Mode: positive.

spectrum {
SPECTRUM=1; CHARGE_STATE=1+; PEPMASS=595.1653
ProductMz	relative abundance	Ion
286.047	21
301.070	1000	C16H13O6+
302.074	237
433.113	37
463.123	562	C22H23O11+
464.126	155
562.952	11
}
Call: The ion is C27H31O15+. It comes off at 2802 s. CE 35.

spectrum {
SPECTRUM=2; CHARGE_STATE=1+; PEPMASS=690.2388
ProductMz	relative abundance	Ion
240.123	65	C12H18NO4+
246.133	56	C11H20NO5+
252.123	53	C13H18NO4+
258.133	94	C12H20NO5+
270.133	1000	C13H20NO5+
271.060	157	C15H11O5+
271.137	119
272.063	29
288.144	248	C13H22NO6+
289.147	29
379.081	40	C21H15O7+
384.165	82	C18H26NO8+
402.175	97	C18H28NO9+
403.178	16
420.186	581	C18H30NO10+
421.189	89
457.112	36
517.718	21
540.186	154	C28H30NO10+
541.189	45
558.197	154	C28H32NO11+
559.201	40
}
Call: Likely formula C33H39NO15 ([M+H]+, ion C33H40NO15+). It comes off at 2554 s. CE 35.

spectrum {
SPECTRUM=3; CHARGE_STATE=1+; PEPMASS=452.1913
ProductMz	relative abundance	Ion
144.102	39
252.123	18
270.133	261	C13H20NO5+
271.137	30
288.144	1000	C13H22NO6+
289.147	87
306.154	58	C13H24NO7+
390.191	13
408.201	19
}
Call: Level 4: C22H30NO9+. It comes off at 2395 s. CE 35.

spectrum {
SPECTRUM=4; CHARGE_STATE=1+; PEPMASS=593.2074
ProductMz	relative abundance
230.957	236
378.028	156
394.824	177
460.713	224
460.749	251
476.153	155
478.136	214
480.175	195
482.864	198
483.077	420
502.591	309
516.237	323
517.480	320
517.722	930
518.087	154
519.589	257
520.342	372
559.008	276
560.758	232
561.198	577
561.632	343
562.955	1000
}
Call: Unknown. It comes off at 3072 s. CE 35.

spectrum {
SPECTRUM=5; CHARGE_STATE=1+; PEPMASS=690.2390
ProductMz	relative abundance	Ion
252.123	21
270.133	426	C13H20NO5+
271.060	90	C15H11O5+
271.137	79
272.063	20
288.144	499	C13H22NO6+
289.147	82
379.080	21
384.165	49	C18H26NO8+
402.175	56	C18H28NO9+
420.186	896	C18H30NO10+
421.189	214
457.112	23
475.123	30
540.186	89	C28H30NO10+
541.188	32
558.196	1000	C28H32NO11+
559.200	421
560.204	35
562.953	21
600.208	24
614.273	32
}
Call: Likely formula C33H39NO15 ([M+H]+, ion C33H40NO15+). It comes off at 2599 s. CE 35.

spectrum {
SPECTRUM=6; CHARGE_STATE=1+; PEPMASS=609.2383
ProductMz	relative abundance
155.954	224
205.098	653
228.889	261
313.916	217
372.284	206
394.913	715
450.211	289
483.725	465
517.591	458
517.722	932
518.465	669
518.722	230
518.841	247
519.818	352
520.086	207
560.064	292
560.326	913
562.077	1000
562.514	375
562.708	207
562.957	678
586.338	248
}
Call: No confident match or formula. It comes off at 1999 s. CE 35.

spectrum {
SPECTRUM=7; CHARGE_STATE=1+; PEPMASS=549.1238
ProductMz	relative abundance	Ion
301.070	1000	C16H13O6+
302.074	164
463.123	226	C22H23O11+
464.127	42
505.135	25
531.113	11
}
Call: The ion is C25H25O14+. It comes off at 3033 s. CE 35.

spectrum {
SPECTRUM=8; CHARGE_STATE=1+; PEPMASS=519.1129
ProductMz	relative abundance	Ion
271.060	1000	C15H11O5+
272.063	151
433.112	309	C21H21O10+
434.116	55
475.124	30
501.103	15
}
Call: The ion is C24H23O13+. It comes off at 2991 s. CE 35.

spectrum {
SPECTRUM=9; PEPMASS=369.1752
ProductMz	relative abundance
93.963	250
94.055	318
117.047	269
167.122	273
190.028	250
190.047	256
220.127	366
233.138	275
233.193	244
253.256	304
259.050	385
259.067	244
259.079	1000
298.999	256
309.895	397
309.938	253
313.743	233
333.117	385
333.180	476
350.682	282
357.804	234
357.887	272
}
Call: Not annotated. It comes off at 2075 s. CE 35.

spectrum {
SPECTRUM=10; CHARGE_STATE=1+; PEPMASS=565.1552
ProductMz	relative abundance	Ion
271.060	1000	C15H11O5+
272.063	244
403.102	56	C20H19O9+
404.105	15
433.112	836	C21H21O10+
434.116	280
516.976	15
519.213	20
562.075	18
}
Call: The ion is C26H29O14+. It comes off at 2759 s. CE 35.

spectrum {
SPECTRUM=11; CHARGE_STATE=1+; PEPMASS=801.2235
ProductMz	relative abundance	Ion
229.049	11
258.052	30
268.036	16
286.047	52
287.050	11
301.070	1000	C16H13O6+
302.073	218
517.718	11
519.209	11
562.953	11
}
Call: Likely formula C38H41O19 ([M]+, ion C38H41O19+). Class: Flavonoids. It comes off at 2306 s. CE 35.
Possible structures for C38H41O19 [M]+ (probability): COc1cc(C=CC(=O)OCC2OC(Oc3cc4c(OC5OC(CO)C(O)C(O)C5O)cc(O)cc4[o+]c3-c3ccc(O)c(OC)c3)C(O)C(O)C2O)ccc1O (in silico) 8%; COc1cc(C=CC(=O)OCC2OC(OCC3OC(Oc4cc5c(O)cc(O)cc5[o+]c4-c4ccc(O)c(OC)c4)C(O)C(O)C3O)C(O)C(O)C2O)ccc1O (in silico) 3%; something else 89%

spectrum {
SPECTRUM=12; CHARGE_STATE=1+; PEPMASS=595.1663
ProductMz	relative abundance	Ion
409.091	28
457.112	549	C23H21O10+
458.116	158
475.123	174	C23H23O11+
476.126	37
481.112	59	C25H21O10+
482.115	24
499.123	76	C25H23O11+
500.126	29
502.599	16
511.123	164	C26H23O11+
512.127	58
523.123	62	C27H23O11+
524.127	33
529.134	184	C26H25O12+
530.137	57
541.134	95	C27H25O12+
542.138	33
559.144	226	C27H27O13+
560.147	65
577.154	1000	C27H29O14+
578.158	227
}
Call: The ion is C27H31O15+. It comes off at 2202 s. CE 35.

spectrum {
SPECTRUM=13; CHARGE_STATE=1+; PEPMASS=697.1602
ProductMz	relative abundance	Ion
287.055	1000	C15H11O6+
288.058	341
329.066	42	C17H13O7+
449.107	895	C21H21O11+
450.111	356
481.135	53	C22H25O12+
481.778	37
516.973	69	C17H9O19+
517.718	91
518.461	40
519.212	63
535.108	234	C24H23O14+
536.112	113
560.318	71
561.199	69
562.954	77
610.567	44
612.650	75
614.307	110
673.220	52
675.748	57
677.030	58
}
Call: Likely formula C30H32O19 ([M+H]+, ion C30H33O19+). It comes off at 2259 s. CE 35.

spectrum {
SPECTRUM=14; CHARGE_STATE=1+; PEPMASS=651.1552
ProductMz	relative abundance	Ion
271.060	1000	C15H11O5+
272.063	186
433.112	275	C21H21O10+
434.116	60
489.102	30
519.113	31
}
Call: Ion formula probably C29H31O17+. It comes off at 2808 s. CE 35.
Possible structures (probability): Apigenin 7-O-(6''-malonyl-apiosyl-glucoside), O=C(O)CC(=O)OCC1OC(OCC2OC(Oc3cc(O)c4c(=O)cc(-c5ccc(O)cc5)oc4c3)C(O)C(O)C2O)C(O)C1O as [M+H]+ 20%; O=C(O)CC(=O)OCC1OC(Oc2cc3c(O)cc(O)cc3[o+]c2-c2ccc(O)cc2)C(OC2OCC(O)C(O)C2O)C(O)C1O as [M]+ 4%; Malonylapiin, O=C(O)CC(=O)OCC1OC(Oc2cc(O)c3c(=O)cc(-c4ccc(O)cc4)oc3c2)C(OC2OCC(O)(CO)C2O)C(O)C1O as [M+H]+ 3%; something else 73%

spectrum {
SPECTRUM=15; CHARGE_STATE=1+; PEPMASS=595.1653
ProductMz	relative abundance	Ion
286.047	29
301.070	1000	C16H13O6+
302.074	164
433.113	20
463.123	451	C22H23O11+
464.126	100
}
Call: The ion is C27H31O15+. It comes off at 2803 s. CE 35.

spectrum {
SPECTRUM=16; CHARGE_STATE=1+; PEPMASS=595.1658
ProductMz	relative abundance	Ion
286.047	27
301.070	1000	C16H13O6+
302.074	232
433.113	34
463.123	546	C22H23O11+
464.126	135
}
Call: The ion is C27H31O15+. It comes off at 2758 s. CE 35.

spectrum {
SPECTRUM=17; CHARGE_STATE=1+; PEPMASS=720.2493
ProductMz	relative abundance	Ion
246.133	55	C11H20NO5+
252.123	56	C13H18NO4+
270.133	1000	C13H20NO5+
271.137	167
286.047	34
288.144	277	C13H22NO6+
289.147	46
301.070	224	C16H13O6+
302.074	44
343.082	32
384.165	141	C18H26NO8+
402.175	151	C18H28NO9+
403.179	33
409.091	91	C22H17O8+
420.186	568	C18H30NO10+
421.189	112
469.112	38
487.123	64	C24H23O11+
570.197	277	C29H32NO11+
571.200	96
588.207	275	C29H34NO12+
589.210	91
}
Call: Likely formula C34H41NO16 ([M+H]+, ion C34H42NO16+). It comes off at 2611 s. CE 35.

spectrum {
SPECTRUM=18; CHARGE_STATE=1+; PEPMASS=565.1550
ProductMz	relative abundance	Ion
248.262	11
271.060	773	C15H11O5+
317.065	17
403.102	83	C20H19O9+
433.112	1000	C21H21O10+
433.489	11
449.306	13
479.851	13
502.690	10
517.101	12
517.716	48
517.969	16
518.842	22
519.213	23
520.340	17
520.466	15
520.713	18
548.882	10
549.016	12
550.237	14
561.199	50
563.243	10
}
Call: The ion is C26H29O14+. It comes off at 2809 s. CE 35.

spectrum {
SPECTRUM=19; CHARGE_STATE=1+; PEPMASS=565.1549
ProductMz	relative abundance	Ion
271.060	906	C15H11O5+
272.065	10
403.103	69	C20H19O9+
433.114	1000	C21H21O10+
434.119	17
519.210	12
}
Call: The ion is C26H29O14+. It comes off at 2820 s. CE 35.

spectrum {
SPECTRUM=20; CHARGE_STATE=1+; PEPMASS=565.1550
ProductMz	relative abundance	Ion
271.060	1000	C15H11O5+
272.063	212
403.102	45	C20H19O9+
433.112	747	C21H21O10+
434.116	199
516.975	12
517.717	16
}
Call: The ion is C26H29O14+. It comes off at 2714 s. CE 35.

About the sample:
Listed for the study as a whole: Petroselinum crispum, blank sample
Mass spectrometer: LTQ-FT (Thermo Fisher Scientific)
This injection: treatment: cultivation shelf grown; organism: Petroselinum crispum; tissue: shoot; cultivar: Paramount
Dataset: LC-MS analysis of parsley
